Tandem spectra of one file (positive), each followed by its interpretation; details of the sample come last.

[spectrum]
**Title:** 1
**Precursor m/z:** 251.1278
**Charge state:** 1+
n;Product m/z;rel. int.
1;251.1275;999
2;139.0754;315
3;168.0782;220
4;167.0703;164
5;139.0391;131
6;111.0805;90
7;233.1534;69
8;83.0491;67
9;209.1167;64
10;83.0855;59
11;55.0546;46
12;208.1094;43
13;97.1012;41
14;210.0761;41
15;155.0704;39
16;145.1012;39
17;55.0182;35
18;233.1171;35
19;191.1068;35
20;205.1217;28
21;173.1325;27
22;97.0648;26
Ion C14H19O4+, likely [M+H]+ of C14H18O4; structure open. RT 4.3 min.
Peaks:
251.1275 = C14H19O4+ (precursor)
233.1171 = C14H17O3+ (loss of H2O)
209.1167 = C12H17O3+ (loss of C2H2O)
208.1094 = C12H16O3+•
205.1217 = C13H17O2+ (loss of CH2O2)
191.1068 = C12H15O2+ (loss of C2H4O2)
173.1325 = C13H17+ (loss of CH2O4)
168.0782 = C9H12O3+•
167.0703 = C9H11O3+ (loss of C5H8O)
155.0704 = C8H11O3+ (loss of C6H8O)
145.1012 = C11H13+ (loss of C3H6O4)
139.0754 = C8H11O2+ (loss of C6H8O2)
139.0391 = C7H7O3+ (loss of C7H12O)
111.0805 = C7H11O+ (loss of C7H8O3)
97.1012 = C7H13+ (loss of C7H6O4)
97.0648 = C6H9O+ (loss of C8H10O3)
83.0855 = C6H11+ (loss of C8H8O4)
83.0491 = C5H7O+ (loss of C9H12O3)
55.0546 = C4H7+ (loss of C10H12O4)
55.0182 = C3H3O+ (loss of C11H16O3)

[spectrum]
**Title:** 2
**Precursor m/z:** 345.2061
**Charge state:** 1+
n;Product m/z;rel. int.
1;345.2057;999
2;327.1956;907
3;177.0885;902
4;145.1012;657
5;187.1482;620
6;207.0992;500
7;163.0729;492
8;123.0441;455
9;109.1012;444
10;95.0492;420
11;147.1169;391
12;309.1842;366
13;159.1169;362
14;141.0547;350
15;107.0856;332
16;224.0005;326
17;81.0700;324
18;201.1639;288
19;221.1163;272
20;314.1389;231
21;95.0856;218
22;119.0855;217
Composition C21H29O4+; not identified further. RT 4.3 min.
Peaks:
345.2057 = C21H29O4+ (precursor)
327.1956 = C21H27O3+ (loss of H2O)
309.1842 = C21H25O2+ (loss of 2 H2O)
201.1639 = C15H21+ (loss of C6H8O4)
187.1482 = C14H19+ (loss of C7H10O4)
159.1169 = C12H15+ (loss of C9H14O4)
147.1169 = C11H15+ (loss of C10H14O4)
145.1012 = C11H13+
141.0547 = C7H9O3+
123.0441 = C7H7O2+
119.0855 = C9H11+
109.1012 = C8H13+
107.0856 = C8H11+
95.0856 = C7H11+
95.0492 = C6H7O+
81.0700 = C6H9+

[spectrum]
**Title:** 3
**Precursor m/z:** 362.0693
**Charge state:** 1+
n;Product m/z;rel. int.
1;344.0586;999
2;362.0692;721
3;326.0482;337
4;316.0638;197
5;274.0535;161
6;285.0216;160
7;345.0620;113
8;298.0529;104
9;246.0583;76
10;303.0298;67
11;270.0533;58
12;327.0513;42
Best ion formula, uncertain: C17H16NO6S+. RT 4.3 min.
Peaks:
362.0692 = C17H16NO6S+ (precursor)
344.0586 = C17H14NO5S+ (loss of H2O)
326.0482 = C17H12NO4S+ (loss of 2 H2O)
316.0638 = C16H14NO4S+ (loss of CH2O2)
298.0529 = C16H12NO3S+ (loss of CH2O2 + H2O)
285.0216 = C15H9O4S+ (loss of C2H7NO2)
274.0535 = C14H12NO3S+ (loss of C3H4O3)
246.0583 = C13H12NO2S+ (loss of C4H4O4)

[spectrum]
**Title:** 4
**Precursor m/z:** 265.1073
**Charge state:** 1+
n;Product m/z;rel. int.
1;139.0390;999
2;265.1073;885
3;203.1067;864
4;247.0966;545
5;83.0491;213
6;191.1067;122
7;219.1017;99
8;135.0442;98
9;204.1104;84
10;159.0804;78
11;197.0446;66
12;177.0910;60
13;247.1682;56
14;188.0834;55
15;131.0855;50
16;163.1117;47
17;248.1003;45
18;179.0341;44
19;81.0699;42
Composition C14H17O5+; not identified further. RT 4.3 min.
Peaks:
265.1073 = C14H17O5+ (precursor)
247.0966 = C14H15O4+ (loss of H2O)
219.1017 = C13H15O3+ (loss of CH2O2)
203.1067 = C13H15O2+ (loss of CH2O3)
197.0446 = C9H9O5+ (loss of C5H8)
191.1067 = C12H15O2+ (loss of C2H2O3)
179.0341 = C9H7O4+ (loss of C5H10O)
177.0910 = C11H13O2+ (loss of C3H4O3)
163.1117 = C11H15O+ (loss of C3H2O4)
159.0804 = C11H11O+ (loss of C3H6O4)
139.0390 = C7H7O3+ (loss of C7H10O2)
135.0442 = C8H7O2+ (loss of C6H10O3)
131.0855 = C10H11+ (loss of C4H6O5)
83.0491 = C5H7O+ (loss of C9H10O4)
81.0699 = C6H9+ (loss of C8H8O5)

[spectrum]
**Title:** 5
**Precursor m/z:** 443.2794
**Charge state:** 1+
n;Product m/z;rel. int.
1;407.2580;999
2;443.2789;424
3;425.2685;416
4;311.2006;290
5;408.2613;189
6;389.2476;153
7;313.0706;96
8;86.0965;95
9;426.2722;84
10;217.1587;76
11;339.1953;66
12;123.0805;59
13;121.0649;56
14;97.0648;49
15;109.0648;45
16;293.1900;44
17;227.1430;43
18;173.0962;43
Composition C27H39O5+; not identified further. RT 4.3 min.
Peaks:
443.2789 = C27H39O5+ (precursor)
425.2685 = C27H37O4+ (loss of H2O)
407.2580 = C27H35O3+ (loss of 2 H2O)
389.2476 = C27H33O2+ (loss of 3 H2O)
339.1953 = C22H27O3+ (loss of C5H12O2)
311.2006 = C21H27O2+ (loss of C6H12O3)
293.1900 = C21H25O+ (loss of C6H14O4)
227.1430 = C16H19O+
217.1587 = C15H21O+
173.0962 = C12H13O+
123.0805 = C8H11O+
121.0649 = C8H9O+
109.0648 = C7H9O+
97.0648 = C6H9O+

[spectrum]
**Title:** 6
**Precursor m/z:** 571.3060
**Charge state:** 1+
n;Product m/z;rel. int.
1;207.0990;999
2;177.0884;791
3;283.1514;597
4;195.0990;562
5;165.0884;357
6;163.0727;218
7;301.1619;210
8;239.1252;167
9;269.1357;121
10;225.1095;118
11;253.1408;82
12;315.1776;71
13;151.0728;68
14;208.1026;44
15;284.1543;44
Not annotated. RT 4.3 min.

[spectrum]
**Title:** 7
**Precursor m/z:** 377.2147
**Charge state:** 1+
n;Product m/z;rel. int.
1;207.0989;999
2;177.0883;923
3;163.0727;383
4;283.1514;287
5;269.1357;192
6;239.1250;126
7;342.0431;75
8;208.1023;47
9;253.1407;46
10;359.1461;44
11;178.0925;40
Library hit: COCN(CO)c1nc(N(COC)COC)nc(N(COC)COC)n1; C14H28N6O6; [M+H]+. RT 4.3 min.
Peaks:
283.1514 = C11H19N6O3+ (loss of C3H10O3)
207.0989 = C8H11N6O+ (loss of C6H18O5)
177.0883 = C7H9N6+
163.0727 = C6H7N6+

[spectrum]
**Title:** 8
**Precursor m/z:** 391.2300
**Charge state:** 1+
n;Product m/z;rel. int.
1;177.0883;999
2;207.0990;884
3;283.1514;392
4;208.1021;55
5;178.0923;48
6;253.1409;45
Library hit: Hexa(methoxymethyl)melamine; C15H30N6O6; [M+H]+; COCN(COC)c1nc(N(COC)COC)nc(N(COC)COC)n1. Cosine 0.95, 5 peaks. RT 4.4 min.
Peaks:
207.0990 = C8H11N6O+ (loss of C7H20O5)
177.0883 = C7H9N6+

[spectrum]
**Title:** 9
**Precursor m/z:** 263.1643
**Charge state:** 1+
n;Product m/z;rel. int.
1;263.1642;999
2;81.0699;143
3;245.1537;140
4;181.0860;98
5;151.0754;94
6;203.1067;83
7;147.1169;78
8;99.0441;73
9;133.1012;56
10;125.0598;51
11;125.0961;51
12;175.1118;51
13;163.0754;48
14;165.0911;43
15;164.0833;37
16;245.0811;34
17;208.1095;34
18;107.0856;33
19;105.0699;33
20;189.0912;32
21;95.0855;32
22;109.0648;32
Ion C16H23O3+, likely [M+H]+ of C16H22O3; structure open. RT 4.4 min.
Peaks:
263.1642 = C16H23O3+ (precursor)
245.1537 = C16H21O2+ (loss of H2O)
208.1095 = C12H16O3+•
203.1067 = C13H15O2+ (loss of C3H8O)
189.0912 = C12H13O2+ (loss of C4H10O)
181.0860 = C10H13O3+ (loss of C6H10)
175.1118 = C12H15O+ (loss of C4H8O2)
165.0911 = C10H13O2+ (loss of C6H10O)
164.0833 = C10H12O2+•
163.0754 = C10H11O2+ (loss of C6H12O)
151.0754 = C9H11O2+ (loss of C7H12O)
147.1169 = C11H15+ (loss of C5H8O3)
133.1012 = C10H13+ (loss of C6H10O3)
125.0961 = C8H13O+ (loss of C8H10O2)
125.0598 = C7H9O2+ (loss of C9H14O)
109.0648 = C7H9O+ (loss of C9H14O2)
107.0856 = C8H11+ (loss of C8H12O3)
105.0699 = C8H9+ (loss of C8H14O3)
99.0441 = C5H7O2+ (loss of C11H16O)
95.0855 = C7H11+ (loss of C9H12O3)
81.0699 = C6H9+ (loss of C10H14O3)

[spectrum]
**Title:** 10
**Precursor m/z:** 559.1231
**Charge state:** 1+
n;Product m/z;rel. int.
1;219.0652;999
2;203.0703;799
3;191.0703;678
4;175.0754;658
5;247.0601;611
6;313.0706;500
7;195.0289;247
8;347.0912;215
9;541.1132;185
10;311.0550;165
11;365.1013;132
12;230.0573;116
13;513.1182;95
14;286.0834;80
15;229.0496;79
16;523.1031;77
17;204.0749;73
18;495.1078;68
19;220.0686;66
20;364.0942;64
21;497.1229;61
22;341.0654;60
Composition C30H23O11+; not identified further. RT 4.4 min.
Peaks:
541.1132 = C30H21O10+ (loss of H2O)
523.1031 = C30H19O9+ (loss of 2 H2O)
513.1182 = C29H21O9+ (loss of CH2O2)
497.1229 = C29H21O8+ (loss of CH2O3)
495.1078 = C29H19O8+ (loss of CH2O2 + H2O)
365.1013 = C21H17O6+ (loss of C9H6O5)
347.0912 = C21H15O5+
341.0654 = C18H13O7+
313.0706 = C17H13O6+
311.0550 = C17H11O6+
247.0601 = C13H11O5+
230.0573 = C13H10O4+•
229.0496 = C13H9O4+
219.0652 = C12H11O4+
203.0703 = C12H11O3+
195.0289 = C9H7O5+
191.0703 = C11H11O3+
175.0754 = C11H11O2+

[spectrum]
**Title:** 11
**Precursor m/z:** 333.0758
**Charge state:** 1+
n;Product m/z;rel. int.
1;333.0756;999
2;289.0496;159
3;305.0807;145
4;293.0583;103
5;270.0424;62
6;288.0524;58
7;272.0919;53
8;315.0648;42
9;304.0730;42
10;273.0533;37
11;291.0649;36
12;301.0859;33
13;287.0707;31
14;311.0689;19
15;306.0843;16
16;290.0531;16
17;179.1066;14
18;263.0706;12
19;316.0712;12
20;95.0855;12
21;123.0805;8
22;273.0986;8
Composition C20H13O5+; not identified further. RT 4.4 min.
Possible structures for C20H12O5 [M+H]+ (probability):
O=C1CCC(O)=c2c1c(O)cc1c3ccc(O)c4c3-c(ccc4=O)c21: 22%
1,4,9-trihydroxy-1,2-dihydroperylene-3,10-dione, O=c1ccc2c3c(c4ccc(O)c5c(=O)ccc2c45)C(O)CC(O)=c13: 20%
Halenaquinone, CC12CCC(=O)c3coc(c31)C(=O)c1cc3c(cc12)C(=O)C=CC3=O: 7%
other: 51%
Peaks:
333.0756 = C20H13O5+ (precursor)
315.0648 = C20H11O4+ (loss of H2O)
305.0807 = C19H13O4+ (loss of CO)
304.0730 = C19H12O4+•
291.0649 = C18H11O4+ (loss of C2H2O)
287.0707 = C19H11O3+ (loss of CH2O2)
263.0706 = C17H11O3+ (loss of C3H2O2)

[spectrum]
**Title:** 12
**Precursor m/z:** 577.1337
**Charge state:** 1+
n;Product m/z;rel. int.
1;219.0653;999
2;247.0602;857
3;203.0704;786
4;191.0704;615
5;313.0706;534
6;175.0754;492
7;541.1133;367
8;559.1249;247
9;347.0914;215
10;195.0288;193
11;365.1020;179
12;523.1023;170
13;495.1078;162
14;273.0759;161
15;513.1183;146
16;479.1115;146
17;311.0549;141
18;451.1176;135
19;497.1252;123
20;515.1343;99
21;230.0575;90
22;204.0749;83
Ion C30H25O12+, likely [M+H]+ of C30H24O12; structure open. RT 4.4 min.
Peaks:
559.1249 = C30H23O11+ (loss of H2O)
541.1133 = C30H21O10+ (loss of 2 H2O)
523.1023 = C30H19O9+ (loss of 3 H2O)
515.1343 = C29H23O9+ (loss of CH2O3)
513.1183 = C29H21O9+ (loss of CH2O2 + H2O)
495.1078 = C29H19O8+ (loss of CH6O4)
479.1115 = C29H19O7+ (loss of CH6O5)
451.1176 = C28H19O6+ (loss of C2H6O6)
365.1020 = C21H17O6+
347.0914 = C21H15O5+
313.0706 = C17H13O6+
311.0549 = C17H11O6+
273.0759 = C15H13O5+
247.0602 = C13H11O5+
219.0653 = C12H11O4+
203.0704 = C12H11O3+
195.0288 = C9H7O5+
191.0704 = C11H11O3+
175.0754 = C11H11O2+

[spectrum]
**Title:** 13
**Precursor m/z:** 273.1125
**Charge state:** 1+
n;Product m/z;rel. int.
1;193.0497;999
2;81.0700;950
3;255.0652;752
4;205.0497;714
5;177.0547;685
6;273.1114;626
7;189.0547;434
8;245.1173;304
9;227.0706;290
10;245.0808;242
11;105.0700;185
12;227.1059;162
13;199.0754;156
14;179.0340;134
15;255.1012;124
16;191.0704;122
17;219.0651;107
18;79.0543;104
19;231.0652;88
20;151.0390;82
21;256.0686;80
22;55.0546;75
Composition C16H17O4+; not identified further. RT 4.4 min.
Peaks:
273.1114 = C16H17O4+ (precursor)
255.1012 = C16H15O3+ (loss of H2O)
245.1173 = C15H17O3+ (loss of CO)
245.0808 = C14H13O4+ (loss of C2H4)
231.0652 = C13H11O4+ (loss of C3H6)
227.1059 = C15H15O2+ (loss of CH2O2)
227.0706 = C14H11O3+ (loss of C2H6O)
219.0651 = C12H11O4+ (loss of C4H6)
205.0497 = C11H9O4+ (loss of C5H8)
199.0754 = C13H11O2+ (loss of C3H6O2)
193.0497 = C10H9O4+ (loss of C6H8)
191.0704 = C11H11O3+ (loss of C5H6O)
189.0547 = C11H9O3+ (loss of C5H8O)
179.0340 = C9H7O4+ (loss of C7H10)
177.0547 = C10H9O3+ (loss of C6H8O)
151.0390 = C8H7O3+ (loss of C8H10O)
105.0700 = C8H9+ (loss of C8H8O4)
81.0700 = C6H9+ (loss of C10H8O4)
79.0543 = C6H7+ (loss of C10H10O4)
55.0546 = C4H7+

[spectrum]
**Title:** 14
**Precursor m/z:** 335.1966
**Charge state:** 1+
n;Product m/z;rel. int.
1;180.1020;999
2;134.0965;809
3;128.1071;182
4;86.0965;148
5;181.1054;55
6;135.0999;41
Ion C18H27N2O4+, likely [M+H]+ of C18H26N2O4; structure open. Class: Carboxylic acids and derivatives. RT 4.4 min.
Possible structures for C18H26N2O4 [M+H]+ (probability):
Simplicilliumtide H, CCC(C)C(NC(C)=O)C(=O)N(C)C(Cc1ccccc1)C(=O)O: 24%
CC(=O)NC(CC(C)C)C(=O)N(C)C(Cc1ccccc1)C(=O)O (in silico): 6%
other: 70%
Peaks:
180.1020 = C10H14NO2+ (loss of C8H13NO2)
134.0965 = C9H12N+
128.1071 = C7H14NO+
86.0965 = C5H12N+

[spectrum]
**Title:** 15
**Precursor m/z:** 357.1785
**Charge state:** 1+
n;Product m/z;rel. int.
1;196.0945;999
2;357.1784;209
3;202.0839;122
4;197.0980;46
Ion C18H26N2NaO4+, likely [M+Na]+ of C18H26N2O4; structure open. Class: Carboxylic acids and derivatives. RT 4.4 min.
Possible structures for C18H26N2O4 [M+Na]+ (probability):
Simplicilliumtide H, CCC(C)C(NC(C)=O)C(=O)N(C)C(Cc1ccccc1)C(=O)O: 28%
CC(=O)NC(CC(C)C)C(=O)N(C)C(Cc1ccccc1)C(=O)O (in silico): 10%
CC(NC(=O)C(C)(C)C)C(=O)N(C)C(Cc1ccccc1)C(=O)O: 6%
other: 56%
Peaks:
357.1784 = C18H26N2NaO4+ (precursor)
202.0839 = C10H13NNaO2+ (loss of C8H13NO2)
196.0945 = C8H15NNaO3+ (loss of C10H11NO)

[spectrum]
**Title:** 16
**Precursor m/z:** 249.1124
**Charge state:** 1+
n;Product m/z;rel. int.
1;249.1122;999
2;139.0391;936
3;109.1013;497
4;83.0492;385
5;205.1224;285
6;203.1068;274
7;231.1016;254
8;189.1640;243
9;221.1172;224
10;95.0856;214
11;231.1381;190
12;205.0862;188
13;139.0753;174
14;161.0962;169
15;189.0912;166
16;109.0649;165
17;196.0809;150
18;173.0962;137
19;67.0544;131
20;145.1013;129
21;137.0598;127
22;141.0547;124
Composition C14H17O4+; not identified further. RT 4.4 min.
Peaks:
249.1122 = C14H17O4+ (precursor)
231.1016 = C14H15O3+ (loss of H2O)
221.1172 = C13H17O3+ (loss of CO)
205.1224 = C13H17O2+ (loss of CO2)
205.0862 = C12H13O3+ (loss of C2H4O)
203.1068 = C13H15O2+ (loss of CH2O2)
189.0912 = C12H13O2+ (loss of C2H4O2)
173.0962 = C12H13O+ (loss of C2H4O3)
161.0962 = C11H13O+ (loss of C3H4O3)
145.1013 = C11H13+ (loss of C3H4O4)
141.0547 = C7H9O3+ (loss of C7H8O)
139.0753 = C8H11O2+ (loss of C6H6O2)
139.0391 = C7H7O3+ (loss of C7H10O)
137.0598 = C8H9O2+ (loss of C6H8O2)
109.1013 = C8H13+ (loss of C6H4O4)
109.0649 = C7H9O+ (loss of C7H8O3)
95.0856 = C7H11+ (loss of C7H6O4)
83.0492 = C5H7O+ (loss of C9H10O3)
67.0544 = C5H7+ (loss of C9H10O4)

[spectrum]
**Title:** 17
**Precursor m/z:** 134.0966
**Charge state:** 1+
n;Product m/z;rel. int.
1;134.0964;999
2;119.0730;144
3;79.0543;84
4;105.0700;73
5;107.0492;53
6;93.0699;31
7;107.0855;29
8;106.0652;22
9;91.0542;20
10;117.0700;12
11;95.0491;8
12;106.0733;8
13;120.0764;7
Composition C9H12N+; not identified further. Possibly formed in the source. RT 4.4 min.
Peaks:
134.0964 = C9H12N+ (precursor)
119.0730 = C8H9N+•
117.0700 = C9H9+ (loss of NH3)
107.0855 = C8H11+ (loss of HCN)
106.0652 = C7H8N+ (loss of C2H4)
105.0700 = C8H9+ (loss of CH3N)
93.0699 = C7H9+ (loss of C2H3N)
91.0542 = C7H7+ (loss of C2H5N)
79.0543 = C6H7+ (loss of C3H5N)

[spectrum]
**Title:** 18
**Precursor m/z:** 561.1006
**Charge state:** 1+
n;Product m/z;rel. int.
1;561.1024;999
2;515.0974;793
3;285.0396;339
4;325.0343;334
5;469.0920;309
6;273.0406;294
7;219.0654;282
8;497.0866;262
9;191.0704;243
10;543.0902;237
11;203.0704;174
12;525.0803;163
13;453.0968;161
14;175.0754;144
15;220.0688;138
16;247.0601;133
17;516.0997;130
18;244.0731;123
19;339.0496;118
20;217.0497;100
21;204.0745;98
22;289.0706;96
Ion C29H21O12+, likely [M+H]+ of C29H20O12; structure open. RT 4.4 min.
Possible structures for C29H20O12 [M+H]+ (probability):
Alternarlactone B, COc1cc(O)c2c(c1)C1=CC(=O)C3(O)Oc4c(O)cc5oc(=O)c6c(O)cc(OC)cc6c5c4C3C1(C)OC2=O: 11%
Verrulactone E, COc1cc(O)c2c(c1)C1=CC(=O)C3(O)c4c(OC)cc(O)c5c(=O)oc6cc(O)c(O)c(c6c45)C3C1(C)OC2=O: 5%
other: 84%
Peaks:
561.1024 = C29H21O12+ (precursor)
525.0803 = C29H17O10+ (loss of 2 H2O)
515.0974 = C28H19O10+ (loss of CH2O2)
497.0866 = C28H17O9+ (loss of CH2O2 + H2O)
469.0920 = C27H17O8+ (loss of C2H4O4)
453.0968 = C27H17O7+ (loss of C2H4O5)
339.0496 = C18H11O7+
325.0343 = C17H9O7+
289.0706 = C15H13O6+
285.0396 = C15H9O6+
247.0601 = C13H11O5+
244.0731 = C14H12O4+•
219.0654 = C12H11O4+
217.0497 = C12H9O4+
203.0704 = C12H11O3+
191.0704 = C11H11O3+
175.0754 = C11H11O2+

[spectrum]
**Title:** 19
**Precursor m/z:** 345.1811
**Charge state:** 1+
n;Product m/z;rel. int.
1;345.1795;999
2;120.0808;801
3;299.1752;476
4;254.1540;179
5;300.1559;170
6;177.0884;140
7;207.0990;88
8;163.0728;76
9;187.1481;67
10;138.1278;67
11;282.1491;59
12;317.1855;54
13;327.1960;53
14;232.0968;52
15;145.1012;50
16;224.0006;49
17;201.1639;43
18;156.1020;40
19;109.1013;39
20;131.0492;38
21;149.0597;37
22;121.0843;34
Ion C19H25N2O4+, likely [M+H]+ of C19H24N2O4; structure open. RT 4.4 min.
Peaks:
345.1795 = C19H25N2O4+ (precursor)
317.1855 = C18H25N2O3+ (loss of CO)
299.1752 = C18H23N2O2+ (loss of CH2O2)
282.1491 = C18H20NO2+ (loss of CH5NO2)
254.1540 = C17H20NO+ (loss of C2H5NO3)
232.0968 = C13H14NO3+ (loss of C6H11NO)
201.1639 = C15H21+ (loss of C4H4N2O4)
187.1481 = C14H19+ (loss of C5H6N2O4)
156.1020 = C8H14NO2+ (loss of C11H11NO2)
149.0597 = C9H9O2+ (loss of C10H16N2O2)
145.1012 = C11H13+
138.1278 = C9H16N+
131.0492 = C9H7O+
120.0808 = C8H10N+
109.1013 = C8H13+

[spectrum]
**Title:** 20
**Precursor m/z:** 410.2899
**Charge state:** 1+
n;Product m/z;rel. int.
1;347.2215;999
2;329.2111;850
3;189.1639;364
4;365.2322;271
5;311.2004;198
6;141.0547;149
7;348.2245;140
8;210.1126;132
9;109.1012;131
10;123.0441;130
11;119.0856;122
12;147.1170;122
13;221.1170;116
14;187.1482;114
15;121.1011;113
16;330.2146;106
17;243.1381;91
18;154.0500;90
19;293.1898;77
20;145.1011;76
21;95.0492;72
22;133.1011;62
Ion C23H40NO5+, likely [M+NH4]+ of C23H36O5; structure open. Class: Prenol lipids. RT 4.5 min.
Peaks:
365.2322 = C21H33O5+ (loss of C2H7N)
347.2215 = C21H31O4+ (loss of C2H9NO)
329.2111 = C21H29O3+ (loss of C2H11NO2)
311.2004 = C21H27O2+ (loss of C2H13NO3)
293.1898 = C21H25O+ (loss of C2H15NO4)
221.1170 = C13H17O3+ (loss of C10H23NO2)
210.1126 = C11H16NO3+
189.1639 = C14H21+
187.1482 = C14H19+
154.0500 = C7H8NO3+
147.1170 = C11H15+
145.1011 = C11H13+
141.0547 = C7H9O3+
133.1011 = C10H13+
123.0441 = C7H7O2+
121.1011 = C9H13+
119.0856 = C9H11+
109.1012 = C8H13+
95.0492 = C6H7O+

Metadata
Source: Alternaria
Mass spectrometer: Q Exactive
Preparation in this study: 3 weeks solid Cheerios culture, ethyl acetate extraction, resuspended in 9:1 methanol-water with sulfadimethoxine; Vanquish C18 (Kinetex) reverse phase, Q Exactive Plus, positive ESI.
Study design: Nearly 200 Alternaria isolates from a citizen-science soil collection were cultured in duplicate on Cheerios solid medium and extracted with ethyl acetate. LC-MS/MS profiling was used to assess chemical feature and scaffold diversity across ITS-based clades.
Time: 3 weeks
Extract: ethyl acetate
Method: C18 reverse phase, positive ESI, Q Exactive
Material: fungal culture extract
Study: Chemical and Genetic Fungal Diversity
